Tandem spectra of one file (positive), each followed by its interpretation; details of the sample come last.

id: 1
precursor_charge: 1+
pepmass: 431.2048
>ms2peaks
151.0736=1
147.0623=3
145.1016=2
136.0827=6
135.0788=75 <C9H11O+>
134.0673=1
133.0640=8 <C9H9O+>
129.0520=5 <C6H9O3+>
120.0865=9
119.0842=100 <C9H11+>
111.0419=7 <C6H7O2+>
108.0882=2
107.0833=22 <C8H11+>
END
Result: Composition C24H31O7+; not identified further. Estimated probability 0.98. It comes off at 348 s.

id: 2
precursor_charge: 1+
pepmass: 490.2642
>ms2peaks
263.1365=62 <C14H19N2O3+>
258.1248=18 <C19H16N+>
235.1056=18 <C12H15N2O3+>
234.1215=32 <C12H16N3O2+>
233.1492=29
230.1267=39 <C13H16N3O+>
229.1534=81 <C11H21N2O3+>
229.1177=16 <C10H17N2O4+>
215.1364=43 <C10H19N2O3+>
200.1397=17 <C14H18N+>
187.0841=47 <C11H11N2O+>
175.0839=26 <C10H11N2O+>
159.0891=55 <C10H11N2+>
132.0794=25 <C9H10N+>
130.0628=29 <C9H8N+>
120.0789=100
86.0954=31 <C5H12N+>
70.0655=22 <C4H8N+>
END
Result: C24H36N5O6+; most likely C24H35N5O6 as [M+H]+. No structure assigned. Estimated probability 0.94. It comes off at 213 s.

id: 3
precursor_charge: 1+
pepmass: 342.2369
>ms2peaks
233.1486=7
231.1636=5
230.1551=17
229.1528=100 <C11H21N2O3+ (C6H11NO lost)>
199.1778=8 <C11H23N2O+ (C6H9NO3 lost)>
187.1439=11
185.1645=13 <C10H21N2O+ (C7H11NO3 lost)>
183.1487=9 <C10H19N2O+ (C7H13NO3 lost)>
173.1283=5 <C8H17N2O2+ (C9H15NO2 lost)>
159.0904=6
136.0771=6
132.0994=9 <C6H14NO2+>
130.0629=8
129.1011=10 <C6H13N2O+>
120.0791=14
110.0697=14 <C5H8N3+>
86.0957=68 <C5H12N+>
70.0645=33 <C4H8N+>
END
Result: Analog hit: Leucylproline | CC(C)CC(N)C(=O)N1CCCC1C(=O)O | [M+H]+ | delta +113.0841 | +C6H11NO. Ion C17H32N3O4+, neutral C17H31N3O4. Treat the relationship as a lead only. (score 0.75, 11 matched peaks). It comes off at 186 s.

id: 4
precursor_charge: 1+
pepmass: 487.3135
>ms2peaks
272.0571=9
245.1853=26
243.1323=78 <C11H19N2O4+>
242.1471=13 <C11H20N3O3+>
229.1522=6 <C11H21N2O3+>
227.1742=9 <C12H23N2O2+>
224.1384=7
216.1399=10
215.1369=100 <C10H19N2O3+>
214.1526=18 <C10H20N3O2+>
199.1786=13 <C11H23N2O+>
197.1266=33 <C10H17N2O2+>
197.0757=8 <C5H13N2O6+>
196.1408=16 <C10H18N3O+>
159.0908=6 <C10H11N2+>
132.1008=11 <C6H14NO2+>
120.0783=8
86.0957=53 <C5H12N+>
END
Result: C23H43N4O7+; most likely C23H42N4O7 as [M+H]+. No structure assigned. Estimated probability 0.96. It comes off at 220 s.

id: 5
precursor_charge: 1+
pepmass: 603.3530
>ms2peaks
465.2565=9
447.2419=15
429.2272=8
427.3192=10 <C28H43O3+ (C6H8O6 lost)>
327.1076=26
301.1636=6 <C15H25O6+>
291.0859=10 <C15H15O6+>
219.1358=8 <C14H19O2+>
217.0820=12 <C13H13O3+>
205.1211=29 <C13H17O2+>
191.1042=41 <C12H15O2+>
177.0907=7 <C11H13O2+>
175.0753=18 <C11H11O2+>
165.0871=12
152.0775=14
151.0733=100 <C9H11O2+>
141.0158=9 <C6H5O4+>
135.1162=8 <C10H15+>
END
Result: Composition C34H51O9+; not identified further. Estimated probability 0.92. It comes off at 356 s.

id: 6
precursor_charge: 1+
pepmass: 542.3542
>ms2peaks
328.2214=7 <C16H30N3O4+>
316.1839=5 <C14H26N3O5+>
263.1390=8
230.1550=16
229.1525=100 <C11H21N2O3+>
216.1397=12
215.1369=90 <C10H19N2O3+>
200.1356=4 <C9H18N3O2+>
199.1789=7 <C11H23N2O+>
197.1258=18 <C10H17N2O2+>
187.1434=36 <C9H19N2O2+>
183.1483=5 <C10H19N2O+>
159.0893=8 <C10H11N2+>
143.1158=5 <C7H15N2O+>
136.0724=10
120.0788=14
86.0955=12 <C5H12N+>
70.0654=4 <C4H8N+>
END
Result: C26H48N5O7+; most likely C26H47N5O7 as [M+H]+. No structure assigned. Estimated probability 0.97. It comes off at 219 s.

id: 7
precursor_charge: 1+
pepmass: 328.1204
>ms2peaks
223.0788=23
213.0182=8 <C9H9O4S+ (C6H13NO lost)>
198.0652=10
197.0605=100 <C10H13O2S+ (C5H9NO3 lost)>
179.0519=7 <C10H11OS+ (C5H11NO4 lost)>
167.0129=26 <C8H7O2S+ (C7H15NO3 lost)>
165.0879=7 <C10H13O2+ (C5H9NO3S lost)>
164.0814=42
163.0736=77 <C10H11O2+ (C5H11NO3S lost)>
162.0196=22 <C5H8NO3S+ (C10H14O2 lost)>
151.0557=6 <C9H11S+ (C6H11NO5 lost)>
140.9984=67 <C6H5O2S+ (C9H17NO3 lost)>
135.0797=8 <C9H11O+ (C6H11NO4S lost)>
130.0482=13 <C5H8NO3+ (C10H14O2S lost)>
123.0408=6
122.0241=7
120.0790=14
84.0442=7 <C4H6NO+>
END
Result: C15H22NO5S+; most likely C15H21NO5S as [M+H]+. No structure assigned. Likely class: Carboxylic acids and derivatives. Estimated probability 0.98. It comes off at 221 s.

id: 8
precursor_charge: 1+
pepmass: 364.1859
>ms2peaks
305.1586=10
284.1225=18 <C12H18N3O5+ (C6H8 lost)>
264.1382=10
263.1370=100 <C14H19N2O3+ (C4H7NO2 lost)>
227.0997=22 <C10H15N2O4+ (C8H11NO lost)>
199.1056=27 <C9H15N2O3+ (C9H11NO2 lost)>
171.1105=24 <C8H15N2O2+ (C10H11NO3 lost)>
157.0959=9 <C7H13N2O2+>
147.1130=9
136.0733=8
132.1021=15 <C6H14NO2+>
129.1009=29 <C6H13N2O+>
120.0792=60
110.0693=14 <C5H8N3+>
86.0963=26 <C5H12N+>
84.0795=10 <C5H10N+>
84.0443=10 <C4H6NO+>
70.0651=22 <C4H8N+>
END
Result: C18H26N3O5+; most likely C18H25N3O5 as [M+H]+. No structure assigned. Estimated probability 0.91. It comes off at 160 s.
Ranked candidates for C18H25N3O5 [M+H]+: Thr-Pro-Phe, CC(O)C(N)C(=O)N1CCCC1C(=O)NC(Cc1ccccc1)C(=O)O (0.26); something else (0.74)

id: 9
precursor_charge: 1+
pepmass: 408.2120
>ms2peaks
277.1168=20 <C14H17N2O4+ (C6H13NO2 lost)>
249.1216=19 <C13H17N2O3+ (C7H13NO3 lost)>
243.1315=6 <C11H19N2O4+ (C9H11NO2 lost)>
231.1100=32 <C13H15N2O2+ (C7H15NO4 lost)>
227.1010=6 <C10H15N2O4+ (C10H15NO2 lost)>
215.1372=27 <C10H19N2O3+ (C10H11NO3 lost)>
199.1059=8 <C9H15N2O3+>
186.0881=11 <C12H12NO+>
173.1259=13 <C8H17N2O2+>
166.0840=27 <C9H12NO2+>
159.0899=7 <C10H11N2+>
129.0994=15 <C6H13N2O+>
121.0822=10
120.0792=100
110.0695=8 <C5H8N3+>
102.0532=16 <C4H8NO2+>
86.0955=29 <C5H12N+>
84.0439=7 <C4H6NO+>
END
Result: C20H30N3O6+; most likely C20H29N3O6 as [M+H]+. No structure assigned. Estimated probability 0.98. It comes off at 197 s.
Ranked candidates for C20H29N3O6 [M+H]+: Glu-Phe-Leu, CC(C)CC(NC(=O)C(Cc1ccccc1)NC(=O)C(N)CCC(=O)O)C(=O)O (0.46); Glu-Phe-Ile, CCC(C)C(NC(=O)C(Cc1ccccc1)NC(=O)C(N)CCC(=O)O)C(=O)O (0.13); something else (0.41)

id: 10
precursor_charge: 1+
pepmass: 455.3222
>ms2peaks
231.1672=2
230.1555=13
229.1531=100 <C11H21N2O3+>
227.1729=4 <C12H23N2O2+>
217.0390=3
212.1017=4 <C9H14N3O3+>
211.1450=2
202.0179=2
200.1810=2
199.1793=19 <C11H23N2O+>
187.1425=6 <C9H19N2O2+>
185.1623=4 <C10H21N2O+>
183.1465=6 <C10H19N2O+>
151.0721=2
129.1016=2
120.0779=2
86.0956=21 <C5H12N+>
70.0650=16 <C4H8N+>
END
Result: Composition C23H43N4O5+; not identified further. Likely class: Polypeptides. Estimated probability 1.00. It comes off at 225 s.

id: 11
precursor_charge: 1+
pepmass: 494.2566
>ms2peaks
476.2460=37 <C26H38NO5S+ (H2O lost)>
352.2380=11
351.2325=45 <C21H35O2S+ (C5H5NO4 lost)>
334.2272=14
333.2191=64
315.2093=12
227.1411=24 <C16H19O+>
211.1454=11 <C16H19+>
210.1329=24
209.1310=100 <C16H17+>
208.0610=18 <C7H14NO4S+>
199.1450=18 <C15H19+>
197.1283=15
185.1312=13 <C14H17+>
183.1156=11 <C14H15+>
173.0936=15 <C12H13O+>
155.0837=17 <C12H11+>
126.0207=43 <C2H8NO3S+>
END
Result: Composition C26H40NO6S+; not identified further. Likely class: Steroids and steroid derivatives. Estimated probability 0.97. It comes off at 261 s.
Ranked candidates: CC(CCC(=O)NCCS(=O)(=O)O)C1CCC2C3C(O)CC4=CC(=O)CCC4(C)C3CC(O)C12C as [M+H-H2O]+ (in silico) (0.12); CC(CCC(=O)NCCS(=O)(=O)O)C1CCC2C3C=CC4=CC(=O)CCC4(C)C3CC(O)C12C as [M+H]+ (in silico) (0.09); something else (0.79)

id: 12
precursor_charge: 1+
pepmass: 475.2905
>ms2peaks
263.1357=6 <C14H19N2O3+>
233.1626=5 <C14H21N2O+>
230.1544=12
229.1529=100 <C11H21N2O3+>
228.1297=5
221.1256=11 <C12H17N2O2+>
219.1478=8 <C13H19N2O+>
217.1351=20
215.1369=65 <C10H19N2O3+>
201.1214=8 <C9H17N2O3+>
200.1390=11
183.1449=7
173.1187=6
172.1119=17 <C12H14N+>
159.0887=11 <C10H11N2+>
120.0794=28
86.0953=17 <C5H12N+>
70.0647=16 <C4H8N+>
END
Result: C25H39N4O5+; most likely C25H38N4O5 as [M+H]+. No structure assigned. Estimated probability 0.94. It comes off at 212 s.

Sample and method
Source: Mus musculus
Acquired on: impact
Method: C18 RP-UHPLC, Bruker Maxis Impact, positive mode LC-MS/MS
